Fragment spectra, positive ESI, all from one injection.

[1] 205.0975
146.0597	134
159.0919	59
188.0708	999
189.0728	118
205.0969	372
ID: [M+H]+, C11H12N2O2, c1ccc2[nH]cc(CC(N)C(=O)O)c2c1, Tryptophan [level 2] The isomer O=C(O)CNCc1c[nH]c2ccccc12 fits about as well. Belongs to Organoheterocyclic compounds > Indoles and derivatives. Observed at 1.1 min.
Annotated peaks: 205.0969 C11H13N2O2+ (precursor) | 188.0708 C11H10NO2+ (loss of NH3) | 159.0919 C10H11N2+ (loss of CH2O2) | 146.0597 C9H8NO+ (loss of C2H5NO)

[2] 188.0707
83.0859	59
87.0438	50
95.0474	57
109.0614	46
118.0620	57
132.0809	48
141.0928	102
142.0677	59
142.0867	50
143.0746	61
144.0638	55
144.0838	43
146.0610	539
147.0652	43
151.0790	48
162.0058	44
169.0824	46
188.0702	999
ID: Ion formula C11H10NO2+; adduct and structure open. Observed at 1.1 min.
Annotated peaks: 188.0702 C11H10NO2+ (precursor) | 146.0610 C9H8NO+ (loss of C2H2O) | 132.0809 C9H10N+ (loss of C2O2) | 95.0474 C6H7O+ (loss of C5H3NO)

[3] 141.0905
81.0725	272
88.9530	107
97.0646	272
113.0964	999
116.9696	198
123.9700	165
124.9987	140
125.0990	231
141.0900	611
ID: Ion formula C8H13O2+; adduct and structure open. Observed at 1.7 min.
Candidates for C8H12O2 [M+H]+, with the chance of each: 1,3,3-trimethylcyclopropane-1,2-dicarbaldehyde, CC1(C)C(C=O)C1(C)C=O: 0.16 | 2-[(1S)-1-methyl-3-oxocyclopentyl]acetaldehyde, CC1(CC=O)CCC(=O)C1: 0.14 | 4-methyl-5-propan-2-ylfuran-3-one, CC1=C(C(C)C)OCC1=O: 0.13 | 4,4,5-trimethylcyclopentane-1,3-dione, CC1C(=O)CC(=O)C1(C)C: 0.13 | other: 0.44
Annotated peaks: 141.0900 C8H13O2+ (precursor) | 113.0964 C7H13O+ (loss of CO) | 97.0646 C6H9O+ (loss of C2H4O)

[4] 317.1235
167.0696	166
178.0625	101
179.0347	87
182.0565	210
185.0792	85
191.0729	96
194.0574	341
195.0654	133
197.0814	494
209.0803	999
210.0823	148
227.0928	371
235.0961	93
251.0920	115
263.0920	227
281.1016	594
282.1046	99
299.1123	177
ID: Ion formula C14H21O8+; adduct and structure open. Possibly formed in the source. Observed at 2.3 min.
Annotated peaks: 299.1123 C14H19O7+ (loss of H2O) | 281.1016 C14H17O6+ (loss of 2 H2O) | 263.0920 C14H15O5+ (loss of 3 H2O) | 251.0920 C13H15O5+ (loss of CH6O3) | 235.0961 C13H15O4+ (loss of CH6O4) | 227.0928 C11H15O5+ (loss of C3H6O3) | 209.0803 C11H13O4+ | 197.0814 C10H13O4+ | 195.0654 C10H11O4+ | 185.0792 C9H13O4+ | 167.0696 C9H11O3+

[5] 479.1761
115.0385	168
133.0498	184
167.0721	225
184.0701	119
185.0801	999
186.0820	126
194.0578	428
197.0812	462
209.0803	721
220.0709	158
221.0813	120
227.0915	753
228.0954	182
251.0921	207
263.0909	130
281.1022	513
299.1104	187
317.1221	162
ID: C20H30O13, [M+H]+: Kelampayoside A or an isomer (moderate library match). COc1cc(OC2OC(COC3OCC(O)(CO)C3O)C(O)C(O)C2O)cc(OC)c1OC Alternative with the same formula: 2-[(3,4,5-trihydroxyoxan-2-yl)oxymethyl]-6-(3,4,5-trimethoxyphenoxy)oxane-3,4,5-triol (COc1cc(OC2OC(COC3OCC(O)C(O)C3O)C(O)C(O)C2O)cc(OC)c1OC). Class: Organooxygen compounds. Observed at 2.3 min.
Annotated peaks: 299.1104 C14H19O7+ | 281.1022 C14H17O6+ | 263.0909 C14H15O5+ | 251.0921 C13H15O5+ | 227.0915 C11H15O5+ | 221.0813 C12H13O4+ | 209.0803 C11H13O4+ | 197.0812 C10H13O4+ | 185.0801 C9H13O4+ | 167.0721 C9H11O3+ | 133.0498 C5H9O4+ | 115.0385 C5H7O3+

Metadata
Source: Homo sapiens
Mass spectrometer: maXis
Study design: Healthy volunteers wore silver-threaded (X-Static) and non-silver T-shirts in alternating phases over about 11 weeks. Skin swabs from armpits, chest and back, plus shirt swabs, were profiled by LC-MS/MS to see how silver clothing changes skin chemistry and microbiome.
Time: Week 8
Method: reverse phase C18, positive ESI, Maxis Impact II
Material: skin swab, armpit
Clinical group: healthy
Dataset: Lululemon clothes study
